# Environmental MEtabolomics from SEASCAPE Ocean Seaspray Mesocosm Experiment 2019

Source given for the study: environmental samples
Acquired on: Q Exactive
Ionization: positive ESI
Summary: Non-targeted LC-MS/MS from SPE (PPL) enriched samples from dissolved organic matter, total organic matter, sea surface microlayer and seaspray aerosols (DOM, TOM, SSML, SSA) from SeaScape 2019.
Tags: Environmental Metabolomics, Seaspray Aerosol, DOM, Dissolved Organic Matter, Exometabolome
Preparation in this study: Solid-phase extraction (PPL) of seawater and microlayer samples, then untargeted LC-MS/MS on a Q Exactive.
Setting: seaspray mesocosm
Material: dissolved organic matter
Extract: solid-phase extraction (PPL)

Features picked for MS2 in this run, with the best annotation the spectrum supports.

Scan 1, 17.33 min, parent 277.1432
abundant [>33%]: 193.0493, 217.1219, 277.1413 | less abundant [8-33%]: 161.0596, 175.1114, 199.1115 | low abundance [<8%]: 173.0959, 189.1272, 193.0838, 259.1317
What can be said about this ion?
Composition C16H21O4+; not identified further. Confidence 0.98.
Annotated peaks: 277.1413: precursor | 259.1317: C16H19O3+ (H2O lost) | 217.1219: C14H17O2+ (C2H4O2 lost) | 199.1115: C14H15O+ (C2H6O3 lost) | 193.0493: C10H9O4+ (C6H12 lost) | 189.1272: C13H17O+ (C3H4O3 lost) | 175.1114: C12H15O+ | 161.0596: C10H9O2+

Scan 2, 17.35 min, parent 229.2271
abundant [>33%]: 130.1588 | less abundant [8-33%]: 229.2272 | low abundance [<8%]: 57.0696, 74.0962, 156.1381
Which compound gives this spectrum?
Likely formula C13H28N2O ([M+H]+, ion C13H29N2O+). Confidence 0.99.
Ranked candidates for C13H28N2O [M+H]+: 1,1,3-tributylurea, CCCCNC(=O)N(CCCC)CCCC 0.14 | not listed 0.86
Annotated peaks: 229.2272: precursor | 156.1381: C9H18NO+ (C4H11N lost) | 130.1588: C8H20N+ (C5H9NO lost)

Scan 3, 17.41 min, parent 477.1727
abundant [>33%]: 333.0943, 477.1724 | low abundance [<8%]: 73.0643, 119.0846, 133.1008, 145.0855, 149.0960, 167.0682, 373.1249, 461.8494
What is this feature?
Composition C22H30NaO10+; not identified further. Confidence 0.97.
Annotated peaks: 477.1724: precursor | 373.1249: C18H22NaO7+ | 333.0943: C15H18NaO7+ | 167.0682: C7H12NaO3+ | 149.0960: C10H13O+ | 133.1008: C10H13+ | 119.0846: C9H11+ | 73.0643: C4H9O+

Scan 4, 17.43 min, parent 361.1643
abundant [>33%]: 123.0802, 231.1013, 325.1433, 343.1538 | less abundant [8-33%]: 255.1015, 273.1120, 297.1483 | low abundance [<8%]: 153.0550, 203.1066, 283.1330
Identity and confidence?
Likely formula C20H24O6 ([M+H]+, ion C20H25O6+). Confidence 0.96.
Annotated peaks: 343.1538: C20H23O5+ (H2O lost) | 325.1433: C20H21O4+ (2 H2O lost) | 297.1483: C19H21O3+ (CH2O2 + H2O lost) | 283.1330: C18H19O3+ (C2H6O3 lost) | 273.1120: C16H17O4+ (C4H8O2 lost) | 255.1015: C16H15O3+ | 231.1013: C14H15O3+ | 203.1066: C13H15O2+ | 153.0550: C8H9O3+ | 123.0802: C8H11O+

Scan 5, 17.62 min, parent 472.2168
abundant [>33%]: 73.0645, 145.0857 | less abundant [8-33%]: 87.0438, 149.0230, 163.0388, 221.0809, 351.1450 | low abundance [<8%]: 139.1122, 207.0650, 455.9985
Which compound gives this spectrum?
Likely formula C22H30O10 ([M+NH4]+, ion C22H34NO10+). Confidence 0.98.
Annotated peaks: 351.1450: C21H21NO4+• | 221.0809: C12H13O4+ | 207.0650: C11H11O4+ | 163.0388: C9H7O3+ | 149.0230: C8H5O3+ | 145.0857: C7H13O3+ | 139.1122: C9H15O+ | 87.0438: C4H7O2+ | 73.0645: C4H9O+

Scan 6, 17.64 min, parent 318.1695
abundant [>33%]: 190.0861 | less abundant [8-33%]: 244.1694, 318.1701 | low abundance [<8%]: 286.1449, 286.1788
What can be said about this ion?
Composition C18H24NO4+; not identified further. Class: Isocoumarans. Confidence 0.99.
Annotated peaks: 318.1701: precursor | 244.1694: C16H22NO+ (C2H2O3 lost) | 190.0861: C11H12NO2+

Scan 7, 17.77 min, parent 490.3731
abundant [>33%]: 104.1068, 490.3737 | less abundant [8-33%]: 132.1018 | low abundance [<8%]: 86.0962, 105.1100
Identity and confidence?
Composition C26H52NO7+; not identified further. Confidence 0.99.
Annotated peaks: 490.3737: precursor | 132.1018: C6H14NO2+ | 104.1068: C5H14NO+

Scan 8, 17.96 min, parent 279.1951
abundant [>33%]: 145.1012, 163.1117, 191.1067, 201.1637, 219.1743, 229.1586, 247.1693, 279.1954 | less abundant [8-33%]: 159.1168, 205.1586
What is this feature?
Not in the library, but it fragments like Methyl jasmonate (CCC=CCC1C(=O)CCC1CC(=O)OC) offset by +54.0470 = +C4H6. So [M+H]+ of C17H26O3. The formula is firmer than the structure.
Annotated peaks: 279.1954: precursor | 247.1693: C16H23O2+ (CH4O lost) | 229.1586: C16H21O+ (CH6O2 lost) | 219.1743: C15H23O+ (C2H4O2 lost) | 205.1586: C14H21O+ (C3H6O2 lost) | 201.1637: C15H21+ (C2H6O3 lost) | 191.1067: C12H15O2+ (C5H12O lost) | 163.1117: C11H15O+ | 159.1168: C12H15+ | 145.1012: C11H13+

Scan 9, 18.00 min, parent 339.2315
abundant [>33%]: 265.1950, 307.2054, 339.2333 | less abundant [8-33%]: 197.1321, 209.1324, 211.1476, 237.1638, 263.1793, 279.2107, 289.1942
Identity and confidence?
Composition C23H31O2+; not identified further. Confidence 0.99.
Annotated peaks: 339.2333: precursor | 307.2054: C22H27O+ (CH4O lost) | 289.1942: C22H25+ (CH6O2 lost) | 279.2107: C21H27+ (C2H4O2 lost) | 265.1950: C20H25+ (C3H6O2 lost) | 263.1793: C20H23+ (C3H8O2 lost) | 237.1638: C18H21+ | 211.1476: C16H19+ | 209.1324: C16H17+ | 197.1321: C15H17+

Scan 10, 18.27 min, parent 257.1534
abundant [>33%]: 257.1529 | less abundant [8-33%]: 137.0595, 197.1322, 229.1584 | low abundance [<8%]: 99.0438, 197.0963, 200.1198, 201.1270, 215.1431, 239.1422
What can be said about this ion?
Composition C17H21O2+; not identified further. Confidence 0.99.
Annotated peaks: 257.1529: precursor | 239.1422: C17H19O+ (H2O lost) | 229.1584: C16H21O+ (CO lost) | 215.1431: C15H19O+ (C2H2O lost) | 201.1270: C14H17O+ (C3H4O lost) | 200.1198: C14H16O+• | 197.1322: C15H17+ (C2H4O2 lost) | 197.0963: C14H13O+ (C3H8O lost) | 137.0595: C8H9O2+ | 99.0438: C5H7O2+

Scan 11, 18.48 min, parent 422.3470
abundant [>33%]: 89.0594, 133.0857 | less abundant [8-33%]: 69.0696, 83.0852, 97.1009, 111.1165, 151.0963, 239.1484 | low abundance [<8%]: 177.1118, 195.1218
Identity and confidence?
Likely formula C22H44O6 ([M+NH4]+, ion C22H48NO6+). Class: Organooxygen compounds. Confidence 0.98.
Ranked candidates for C22H44O6 [M+NH4]+: CCCCCCC=CCCCCOCCOCCOCCOCCOCCO (in silico) 0.14 | not listed 0.86
Annotated peaks: 239.1484: C10H23O6+ | 195.1218: C8H19O5+ | 151.0963: C6H15O4+ | 111.1165: C8H15+ | 97.1009: C7H13+ | 83.0852: C6H11+ | 69.0696: C5H9+

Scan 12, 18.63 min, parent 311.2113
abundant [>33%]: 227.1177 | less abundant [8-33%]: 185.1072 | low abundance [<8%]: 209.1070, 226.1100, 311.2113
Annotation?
Composition C20H27N2O+; not identified further. Confidence 1.00.
Annotated peaks: 311.2113: precursor | 227.1177: C14H15N2O+ (C6H12 lost) | 185.1072: C12H13N2+

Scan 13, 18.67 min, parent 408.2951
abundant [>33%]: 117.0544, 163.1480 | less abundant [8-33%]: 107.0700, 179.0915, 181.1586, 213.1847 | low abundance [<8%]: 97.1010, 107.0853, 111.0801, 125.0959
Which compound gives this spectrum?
Likely formula C20H38O7 ([M+NH4]+, ion C20H42NO7+). Confidence 0.99.
Annotated peaks: 213.1847: C13H25O2+ | 181.1586: C12H21O+ | 179.0915: C7H15O5+ | 163.1480: C12H19+ | 125.0959: C8H13O+ | 117.0544: C5H9O3+ | 111.0801: C7H11O+ | 107.0853: C8H11+ | 107.0700: C4H11O3+ | 97.1010: C7H13+

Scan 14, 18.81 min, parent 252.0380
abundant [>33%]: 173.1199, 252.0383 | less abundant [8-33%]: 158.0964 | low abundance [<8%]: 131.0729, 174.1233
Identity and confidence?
Likely formula C12H14BrN ([M+H]+, ion C12H15BrN+). Confidence 0.96.
Ranked candidates for C12H14BrN [M+H]+: 6-bromo-2,2,4-trimethyl-1H-quinoline, CC1=CC(C)(C)Nc2ccc(Br)cc21 0.28 | 7-bromo-2,2,4-trimethyl-1H-quinoline, CC1=CC(C)(C)Nc2cc(Br)ccc21 0.10 | 8-bromo-2,2,4-trimethyl-1H-quinoline, CC1=CC(C)(C)Nc2c(Br)cccc21 0.06 | not listed 0.56
Annotated peaks: 252.0383: precursor | 173.1199: C12H15N+• | 158.0964: C11H12N+ (CH3Br lost)

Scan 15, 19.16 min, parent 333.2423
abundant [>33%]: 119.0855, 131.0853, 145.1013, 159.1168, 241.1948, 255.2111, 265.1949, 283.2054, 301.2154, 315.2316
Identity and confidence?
Composition C21H33O3+; not identified further. Confidence 1.00.
Annotated peaks: 315.2316: C21H31O2+ (H2O lost) | 301.2154: C20H29O2+ (CH4O lost) | 283.2054: C20H27O+ (CH6O2 lost) | 265.1949: C20H25+ (CH8O3 lost) | 255.2111: C19H27+ (C2H6O3 lost) | 241.1948: C18H25+ (C3H8O3 lost) | 159.1168: C12H15+ | 145.1013: C11H13+ | 131.0853: C10H11+ | 119.0855: C9H11+

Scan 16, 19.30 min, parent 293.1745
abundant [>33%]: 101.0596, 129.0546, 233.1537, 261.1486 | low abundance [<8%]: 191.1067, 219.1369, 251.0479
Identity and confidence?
Likely formula C17H24O4 ([M+H]+, ion C17H25O4+). Confidence 0.99.
Ranked candidates for C17H24O4 [M+H]+: COC(=O)CCCC(=O)c1cc(C(C)C)c(OC)cc1C 0.11 | methyl 5-(4-ethoxy-2,3,6-trimethylphenyl)-5-oxopentanoate, CCOc1cc(C)c(C(=O)CCCC(=O)OC)c(C)c1C 0.06 | not listed 0.83
Annotated peaks: 261.1486: C16H21O3+ (CH4O lost) | 233.1537: C15H21O2+ (C2H4O2 lost) | 191.1067: C12H15O2+ | 129.0546: C6H9O3+ | 101.0596: C5H9O2+

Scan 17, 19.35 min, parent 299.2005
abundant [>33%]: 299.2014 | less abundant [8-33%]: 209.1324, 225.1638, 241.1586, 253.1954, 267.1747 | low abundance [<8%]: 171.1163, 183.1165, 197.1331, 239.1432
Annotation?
Composition C20H27O2+; not identified further. Confidence 0.99.
Annotated peaks: 299.2014: precursor | 267.1747: C19H23O+ (CH4O lost) | 253.1954: C19H25+ (CH2O2 lost) | 241.1586: C17H21O+ (C3H6O lost) | 239.1432: C17H19O+ (C3H8O lost) | 225.1638: C17H21+ (C3H6O2 lost) | 209.1324: C16H17+ (C4H10O2 lost) | 197.1331: C15H17+ | 183.1165: C14H15+ | 171.1163: C13H15+

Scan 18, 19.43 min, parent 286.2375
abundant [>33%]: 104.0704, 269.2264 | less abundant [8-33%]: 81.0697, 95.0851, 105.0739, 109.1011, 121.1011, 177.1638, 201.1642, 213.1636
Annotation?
Composition C16H32NO3+; not identified further. Confidence 0.97.
Annotated peaks: 201.1642: C15H21+ (CH11NO3 lost) | 177.1638: C13H21+ | 121.1011: C9H13+ | 109.1011: C8H13+ | 104.0704: C4H10NO2+ | 95.0851: C7H11+ | 81.0697: C6H9+

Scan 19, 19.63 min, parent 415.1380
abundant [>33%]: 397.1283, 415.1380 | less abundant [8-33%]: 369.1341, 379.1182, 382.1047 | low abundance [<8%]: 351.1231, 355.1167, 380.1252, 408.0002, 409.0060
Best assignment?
Likely formula C22H22O8 ([M+H]+, ion C22H23O8+). Confidence 0.96.
Annotated peaks: 415.1380: precursor | 397.1283: C22H21O7+ (H2O lost) | 382.1047: C21H18O7+• | 379.1182: C22H19O6+ (2 H2O lost) | 355.1167: C20H19O6+ (C2H4O2 lost) | 351.1231: C21H19O5+ (CH2O2 + H2O lost)

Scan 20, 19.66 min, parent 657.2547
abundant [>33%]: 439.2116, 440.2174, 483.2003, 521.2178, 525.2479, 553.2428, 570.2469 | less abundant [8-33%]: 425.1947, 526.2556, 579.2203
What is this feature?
Likely formula C35H36N4O9 ([M+H]+, ion C35H37N4O9+). Class: Tetrapyrroles and derivatives. Confidence 0.93.
Annotated peaks: 579.2203: C30H33N3O9+• | 570.2469: C34H36NO7+ (CHN3O2 lost) | 526.2556: C31H34N4O4+• | 440.2174: C24H30N3O5+ | 425.1947: C25H29O6+

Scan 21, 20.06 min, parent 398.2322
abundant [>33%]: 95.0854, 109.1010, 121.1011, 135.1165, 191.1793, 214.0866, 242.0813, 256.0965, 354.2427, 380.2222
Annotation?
Composition C24H32NO4+; not identified further. Confidence 0.99.
Annotated peaks: 380.2222: C24H30NO3+ (H2O lost) | 354.2427: C23H32NO2+ (CO2 lost) | 256.0965: C15H14NO3+ | 242.0813: C14H12NO3+ | 214.0866: C13H12NO2+ | 191.1793: C14H23+ | 135.1165: C10H15+ | 121.1011: C9H13+ | 109.1010: C8H13+ | 95.0854: C7H11+

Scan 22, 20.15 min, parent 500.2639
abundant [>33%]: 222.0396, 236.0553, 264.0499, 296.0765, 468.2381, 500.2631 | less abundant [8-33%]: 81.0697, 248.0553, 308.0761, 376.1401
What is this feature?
Likely formula C28H37NO7 ([M+H]+, ion C28H38NO7+). Confidence 0.93.
Annotated peaks: 500.2631: precursor | 468.2381: C27H34NO6+ (CH4O lost) | 308.0761: C14H14NO7+ | 296.0765: C13H14NO7+ | 264.0499: C12H10NO6+ | 248.0553: C12H10NO5+ | 236.0553: C11H10NO5+ | 222.0396: C10H8NO5+ | 81.0697: C6H9+

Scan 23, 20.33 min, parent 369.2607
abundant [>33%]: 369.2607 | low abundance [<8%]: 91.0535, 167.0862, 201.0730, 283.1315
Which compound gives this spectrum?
Likely formula C19H38O5 ([M+Na]+, ion C19H38NaO5+). Another ion of the same compound would help confirm this. Confidence 0.91.
Annotated peaks: 369.2607: precursor | 201.0730: C7H14NaO5+ | 91.0535: C7H7+

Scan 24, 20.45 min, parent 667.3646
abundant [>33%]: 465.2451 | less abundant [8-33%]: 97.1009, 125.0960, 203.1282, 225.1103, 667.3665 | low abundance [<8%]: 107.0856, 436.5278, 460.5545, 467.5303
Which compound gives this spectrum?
Likely formula C33H56O12 ([M+Na]+, ion C33H56NaO12+). Confidence 0.94.
Ranked candidates for C33H56O12 [M+Na]+: COC(=O)CCCCCCCC(=O)OCC(COC(=O)CCCCCCCC(=O)OC)OC(=O)CCCCCCCC(=O)OC (in silico) 0.20 | not listed 0.80
Annotated peaks: 667.3665: precursor | 465.2451: C23H38NaO8+ | 225.1103: C10H18NaO4+ | 203.1282: C10H19O4+ | 125.0960: C8H13O+ | 107.0856: C8H11+ | 97.1009: C7H13+

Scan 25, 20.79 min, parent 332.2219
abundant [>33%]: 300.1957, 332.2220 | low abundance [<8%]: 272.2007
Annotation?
Composition C20H30NO3+; not identified further. Confidence 1.00.
Annotated peaks: 332.2220: precursor | 300.1957: C19H26NO2+ (CH4O lost) | 272.2007: C18H26NO+ (C2H4O2 lost)

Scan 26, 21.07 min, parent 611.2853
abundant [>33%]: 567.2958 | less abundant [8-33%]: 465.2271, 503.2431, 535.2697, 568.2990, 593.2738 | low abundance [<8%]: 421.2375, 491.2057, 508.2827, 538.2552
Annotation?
Likely formula C35H38N4O6 ([M+H]+, ion C35H39N4O6+). Confidence 0.96.
Ranked candidates for C35H38N4O6 [M+H]+: CCC1c2cc3[nH]c4c(c3C)C(=O)C(C(=O)O)c4c3nc(cc4[nH]c(cc(n2)C1C)c(C(C)=O)c4C)C(C)C3CCC(=O)OC 0.19 | CCC1c2cc3[nH]c4c(c3C)C(=O)C(C(=O)OC)c4c3nc(cc4[nH]c(cc(n2)C1C)c(C(C)=O)c4C)C(C)C3CCC(=O)O 0.04 | not listed 0.77
Annotated peaks: 593.2738: C35H37N4O5+ (H2O lost) | 567.2958: C34H39N4O4+ (CO2 lost) | 535.2697: C33H35N4O3+ (C2H4O3 lost) | 491.2057: C30H27N4O3+ | 465.2271: C29H29N4O2+

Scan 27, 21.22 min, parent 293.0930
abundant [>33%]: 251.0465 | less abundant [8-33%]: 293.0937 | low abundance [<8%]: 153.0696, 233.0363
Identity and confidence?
Likely formula C15H17O4P ([M+H]+, ion C15H18O4P+). Class: Organic phosphoric acids and derivatives. Confidence 0.99.
Ranked candidates for C15H17O4P [M+H]+: Isopropyl diphenyl phosphate, CC(C)OP(=O)(Oc1ccccc1)Oc1ccccc1 0.22 | not listed 0.78
Annotated peaks: 293.0937: precursor | 251.0465: C12H12O4P+ (C3H6 lost)

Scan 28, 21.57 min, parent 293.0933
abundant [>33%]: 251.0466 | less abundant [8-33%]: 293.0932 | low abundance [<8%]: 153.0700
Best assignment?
Likely formula C15H17O4P ([M+H]+, ion C15H18O4P+). Class: Organic phosphoric acids and derivatives. Confidence 0.99.
Ranked candidates for C15H17O4P [M+H]+: Isopropyl diphenyl phosphate, CC(C)OP(=O)(Oc1ccccc1)Oc1ccccc1 0.22 | not listed 0.78
Annotated peaks: 293.0932: precursor | 251.0466: C12H12O4P+ (C3H6 lost)

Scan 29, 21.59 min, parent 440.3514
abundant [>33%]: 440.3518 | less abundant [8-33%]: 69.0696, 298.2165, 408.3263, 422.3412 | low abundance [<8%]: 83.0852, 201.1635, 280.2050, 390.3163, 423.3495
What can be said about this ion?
Composition C29H46NO2+; not identified further. Confidence 0.93.
Annotated peaks: 440.3518: precursor | 423.3495: C29H45NO+• | 422.3412: C29H44NO+ (H2O lost) | 408.3263: C28H42NO+ (CH4O lost) | 298.2165: C20H28NO+ | 280.2050: C20H26N+ | 201.1635: C15H21+ | 83.0852: C6H11+ | 69.0696: C5H9+

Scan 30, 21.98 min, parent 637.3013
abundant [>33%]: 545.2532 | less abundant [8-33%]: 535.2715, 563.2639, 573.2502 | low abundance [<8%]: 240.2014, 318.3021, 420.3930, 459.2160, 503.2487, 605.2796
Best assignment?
Likely formula C37H40N4O6 ([M+H]+, ion C37H41N4O6+). Class: Tetrapyrroles and derivatives. Confidence 0.94.
Ranked candidates for C37H40N4O6 [M+H]+: C=Cc1c(C)c2cc3nc(c(CC(=O)OC)c4[nH]c(cc5nc(cc1[nH]2)C(C)=C5CC)c(C)c4C(=O)OC)C(CCC(=O)OC)=C3C (in silico) 0.08 | C=Cc1cc2cc3[nH]c(cc4nc(cc5nc(cc1[nH]2)C(C)=C5CCC(=O)OC)C(CCC(=O)OC)=C4C)c(C)c3CCC(=O)OC 0.03 | not listed 0.89
Annotated peaks: 563.2639: C34H35N4O4+ (C3H6O2 lost) | 545.2532: C34H33N4O3+ (C3H8O3 lost) | 535.2715: C35H37NO4+•

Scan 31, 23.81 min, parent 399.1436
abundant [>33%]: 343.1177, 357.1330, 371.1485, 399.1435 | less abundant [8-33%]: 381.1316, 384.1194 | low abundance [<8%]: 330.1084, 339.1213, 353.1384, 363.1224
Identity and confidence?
Composition C22H23O7+; not identified further. Confidence 0.99.
Annotated peaks: 399.1435: precursor | 381.1316: C22H21O6+ (H2O lost) | 371.1485: C21H23O6+ (CO lost) | 363.1224: C22H19O5+ (2 H2O lost) | 357.1330: C20H21O6+ (C2H2O lost) | 353.1384: C21H21O5+ (CH2O2 lost) | 343.1177: C19H19O6+ (C3H4O lost) | 339.1213: C20H19O5+ (C2H4O2 lost)

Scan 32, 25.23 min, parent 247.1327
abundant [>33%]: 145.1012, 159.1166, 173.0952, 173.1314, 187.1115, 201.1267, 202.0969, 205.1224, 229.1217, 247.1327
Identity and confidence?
Composition C15H19O3+; not identified further. Confidence 1.00.
Annotated peaks: 247.1327: precursor | 229.1217: C15H17O2+ (H2O lost) | 205.1224: C13H17O2+ (C2H2O lost) | 201.1267: C14H17O+ (CH2O2 lost) | 187.1115: C13H15O+ (C2H4O2 lost) | 173.1314: C13H17+ (C2H2O3 lost) | 173.0952: C12H13O+ (C3H6O2 lost) | 159.1166: C12H15+ (C3H4O3 lost) | 145.1012: C11H13+

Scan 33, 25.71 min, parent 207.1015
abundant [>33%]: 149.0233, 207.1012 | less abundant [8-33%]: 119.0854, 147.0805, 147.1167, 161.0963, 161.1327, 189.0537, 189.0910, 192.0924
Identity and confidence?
Composition C12H15O3+; not identified further. Confidence 1.00.
Annotated peaks: 207.1012: precursor | 189.0910: C12H13O2+ (H2O lost) | 161.0963: C11H13O+ (CH2O2 lost) | 149.0233: C8H5O3+ (C4H10 lost) | 147.0805: C10H11O+ (C2H4O2 lost) | 119.0854: C9H11+ (C3H4O3 lost)
